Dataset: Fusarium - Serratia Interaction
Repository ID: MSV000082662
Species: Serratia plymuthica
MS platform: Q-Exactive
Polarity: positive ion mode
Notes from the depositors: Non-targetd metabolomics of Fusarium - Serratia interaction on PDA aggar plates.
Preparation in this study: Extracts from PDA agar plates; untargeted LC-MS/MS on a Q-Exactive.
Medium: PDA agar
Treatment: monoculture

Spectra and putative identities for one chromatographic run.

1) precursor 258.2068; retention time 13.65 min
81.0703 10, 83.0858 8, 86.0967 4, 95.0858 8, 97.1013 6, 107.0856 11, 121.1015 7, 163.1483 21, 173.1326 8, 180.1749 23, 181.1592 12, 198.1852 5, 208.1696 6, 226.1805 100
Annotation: Main product ions: 226.1805 C13H24NO2+, 181.1592 C12H21O+, 180.1749 C12H22N+, 163.1483 C12H19+, 107.0856 C8H11+, 81.0703 C6H9+. Ion C14H28NO3+, likely [M+H]+ of C14H27NO3; structure open. Likely class: Fatty Acyls. (p = 0.99).
Structure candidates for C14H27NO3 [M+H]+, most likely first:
  COC(=O)CCCCCCCCCCCC(N)=O (in silico) 0.09
  14-amino-14-oxotetradecanoic acid, NC(=O)CCCCCCCCCCCCC(=O)O (in silico) 0.03
  not listed 0.88

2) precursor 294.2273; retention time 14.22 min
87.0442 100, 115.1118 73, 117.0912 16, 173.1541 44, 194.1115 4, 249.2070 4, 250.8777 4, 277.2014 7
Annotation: Fragments: 173.1541 C10H21O2+, 115.1118 C7H15O+, 87.0442 C4H7O2+. Ion C14H32NO5+, likely [M+NH4]+ of C14H28O5; structure open. (p = 0.98).
Structure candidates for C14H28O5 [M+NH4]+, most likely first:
  2-[2-(2-butoxypropoxy)propoxy]propyl formate, CCCCOC(C)COC(C)COC(C)COC=O 0.09
  CCCCOCC(C)OCC(C)OCC(C)OC=O (in silico) 0.07
  CCCCOCCCOCCCOCCCOC=O (in silico) 0.03
  2-[2-(2-butan-2-yloxypropoxy)propoxy]propyl formate, CCC(C)OC(C)COC(C)COC(C)COC=O 0.03
  not listed 0.78

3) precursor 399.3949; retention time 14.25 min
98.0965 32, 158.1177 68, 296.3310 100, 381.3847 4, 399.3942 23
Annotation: Peaks explained: 296.3310 C20H42N+, 158.1177 C8H16NO2+, 98.0965 C6H12N+. Ion C24H51N2O2+, likely [M+H]+ of C24H50N2O2; structure open. (p = 0.96)

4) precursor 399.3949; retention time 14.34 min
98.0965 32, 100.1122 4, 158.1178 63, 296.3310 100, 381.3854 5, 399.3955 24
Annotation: Fragment formulas: 381.3854 C24H49N2O+, 296.3310 C20H42N+, 158.1178 C8H16NO2+, 98.0965 C6H12N+. Ion C24H51N2O2+, likely [M+H]+ of C24H50N2O2; structure open. (p = 0.96)

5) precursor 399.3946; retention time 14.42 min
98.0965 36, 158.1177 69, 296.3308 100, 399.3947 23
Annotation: Fragment formulas: 296.3308 C20H42N+, 158.1177 C8H16NO2+, 98.0965 C6H12N+. Ion C24H51N2O2+, likely [M+H]+ of C24H50N2O2; structure open. (p = 0.96)

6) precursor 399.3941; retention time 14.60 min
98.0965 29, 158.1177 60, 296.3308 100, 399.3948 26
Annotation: Assigned ions: 296.3308 C20H42N+, 158.1177 C8H16NO2+, 98.0965 C6H12N+. Ion C24H51N2O2+, likely [M+H]+ of C24H50N2O2; structure open. (p = 0.96)

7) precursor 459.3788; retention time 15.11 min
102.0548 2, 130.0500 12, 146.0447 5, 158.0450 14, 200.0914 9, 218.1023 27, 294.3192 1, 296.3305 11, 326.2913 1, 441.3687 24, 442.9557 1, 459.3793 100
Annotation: Fragments: 441.3687 C25H49N2O4+, 296.3305 C20H42N+, 218.1023 C9H16NO5+, 200.0914 C9H14NO4+, 158.0450 C6H8NO4+, 130.0500 C5H8NO3+. Ion C25H51N2O5+, likely [M+H]+ of C25H50N2O5; structure open. (p = 0.93)

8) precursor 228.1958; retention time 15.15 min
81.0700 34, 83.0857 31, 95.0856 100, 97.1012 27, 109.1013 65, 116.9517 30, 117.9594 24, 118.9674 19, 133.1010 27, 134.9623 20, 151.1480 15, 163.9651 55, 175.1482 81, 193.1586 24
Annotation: Main product ions: 175.1482 C13H19+, 109.1013 C8H13+, 97.1012 C7H13+, 95.0856 C7H11+, 83.0857 C6H11+, 81.0700 C6H9+. The ion is C13H26NO2+. (p = 0.99)

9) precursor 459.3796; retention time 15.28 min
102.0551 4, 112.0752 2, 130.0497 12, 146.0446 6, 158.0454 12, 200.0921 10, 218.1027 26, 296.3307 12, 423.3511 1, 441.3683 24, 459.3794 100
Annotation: Main product ions: 441.3683 C25H49N2O4+, 218.1027 C9H16NO5+. Ion C25H51N2O5+, likely [M+H]+ of C25H50N2O5; structure open. (p = 0.93)

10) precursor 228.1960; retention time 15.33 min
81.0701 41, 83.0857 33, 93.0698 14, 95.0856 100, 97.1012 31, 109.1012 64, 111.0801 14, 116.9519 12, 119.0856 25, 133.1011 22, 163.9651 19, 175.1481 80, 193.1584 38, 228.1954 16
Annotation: Peaks explained: 175.1481 C13H19+, 95.0856 C7H11+. The ion is C13H26NO2+. Likely class: Fatty Acyls. (p = 1.00)

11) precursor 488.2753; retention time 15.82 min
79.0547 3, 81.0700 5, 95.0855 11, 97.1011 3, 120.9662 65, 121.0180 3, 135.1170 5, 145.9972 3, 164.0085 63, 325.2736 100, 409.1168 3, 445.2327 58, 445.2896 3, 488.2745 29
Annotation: Assigned ions: 325.2736 C20H37O3+, 164.0085 C2H8NNaO4P+. Ion C22H44NNaO7P+, likely [M+Na]+ of C22H44NO7P; structure open. Likely class: Glycerophospholipids. (p = 0.98)

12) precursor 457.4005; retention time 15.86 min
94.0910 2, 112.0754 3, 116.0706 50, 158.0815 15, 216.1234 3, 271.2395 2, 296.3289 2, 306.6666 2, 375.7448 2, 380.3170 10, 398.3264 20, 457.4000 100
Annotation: Fragment formulas: 398.3264 C23H44NO4+, 158.0815 C7H12NO3+, 116.0706 C5H10NO2+. The ion is C26H53N2O4+. (p = 0.99)

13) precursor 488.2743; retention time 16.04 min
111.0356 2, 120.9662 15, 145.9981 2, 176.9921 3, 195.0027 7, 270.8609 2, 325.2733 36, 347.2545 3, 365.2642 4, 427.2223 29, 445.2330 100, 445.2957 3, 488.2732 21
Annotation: Assigned ions: 445.2330 C20H39NaO7P+, 427.2223 C20H37NaO6P+, 325.2733 C20H37O3+, 195.0027 C3H9NaO6P+. Ion C22H44NNaO7P+, likely [M+Na]+ of C22H44NO7P; structure open. Likely class: Glycerophospholipids. (p = 0.99)

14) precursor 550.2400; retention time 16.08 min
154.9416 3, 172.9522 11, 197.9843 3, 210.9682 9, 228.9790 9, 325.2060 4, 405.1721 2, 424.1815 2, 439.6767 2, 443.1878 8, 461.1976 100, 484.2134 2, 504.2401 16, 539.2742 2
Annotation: Unknown.

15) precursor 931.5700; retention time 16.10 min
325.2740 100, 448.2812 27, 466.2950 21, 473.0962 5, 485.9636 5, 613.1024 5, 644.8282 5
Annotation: Not annotated.

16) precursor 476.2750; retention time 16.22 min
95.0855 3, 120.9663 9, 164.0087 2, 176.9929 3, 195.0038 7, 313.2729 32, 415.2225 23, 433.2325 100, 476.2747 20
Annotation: Assigned ions: 433.2325 C19H39NaO7P+, 415.2225 C19H37NaO6P+, 313.2729 C19H37O3+, 195.0038 C3H9NaO6P+, 176.9929 C3H7NaO5P+, 164.0087 C2H8NNaO4P+. Lipid LPE 16:0 (C21H44NO7P, [M+Na]+), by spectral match.

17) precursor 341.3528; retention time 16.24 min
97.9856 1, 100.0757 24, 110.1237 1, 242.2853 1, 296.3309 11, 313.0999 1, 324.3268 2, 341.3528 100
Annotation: Peaks explained: 324.3268 C21H42NO+, 296.3309 C20H42N+, 100.0757 C5H10NO+. The ion is C21H45N2O+. (p = 0.98)

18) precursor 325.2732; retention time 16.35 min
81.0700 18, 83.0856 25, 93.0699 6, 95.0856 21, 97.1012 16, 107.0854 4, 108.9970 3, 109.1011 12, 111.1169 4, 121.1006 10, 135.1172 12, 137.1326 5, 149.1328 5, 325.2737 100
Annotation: Fragment formulas: 95.0856 C7H11+, 83.0856 C6H11+, 81.0700 C6H9+. The ion is C20H37O3+. Likely class: Glycerolipids. (p = 0.99)

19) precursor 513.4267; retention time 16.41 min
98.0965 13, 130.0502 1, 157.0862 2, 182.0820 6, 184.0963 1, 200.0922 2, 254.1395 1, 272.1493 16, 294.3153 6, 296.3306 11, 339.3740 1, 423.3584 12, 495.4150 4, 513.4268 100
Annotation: Fragments: 423.3584 C25H47N2O3+, 296.3306 C20H42N+, 272.1493 C13H22NO5+, 98.0965 C6H12N+. Ion C29H57N2O5+, likely [M+H]+ of C29H56N2O5; structure open. (p = 0.86)

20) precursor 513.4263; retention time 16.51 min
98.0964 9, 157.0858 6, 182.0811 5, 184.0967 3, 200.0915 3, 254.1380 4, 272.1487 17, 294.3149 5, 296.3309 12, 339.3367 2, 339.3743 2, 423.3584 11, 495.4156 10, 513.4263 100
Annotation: Peaks explained: 495.4156 C29H55N2O4+, 423.3584 C25H47N2O3+, 296.3309 C20H42N+, 272.1487 C13H22NO5+, 157.0858 C8H13O3+, 98.0964 C6H12N+. Ion C29H57N2O5+, likely [M+H]+ of C29H56N2O5; structure open. (p = 0.87)
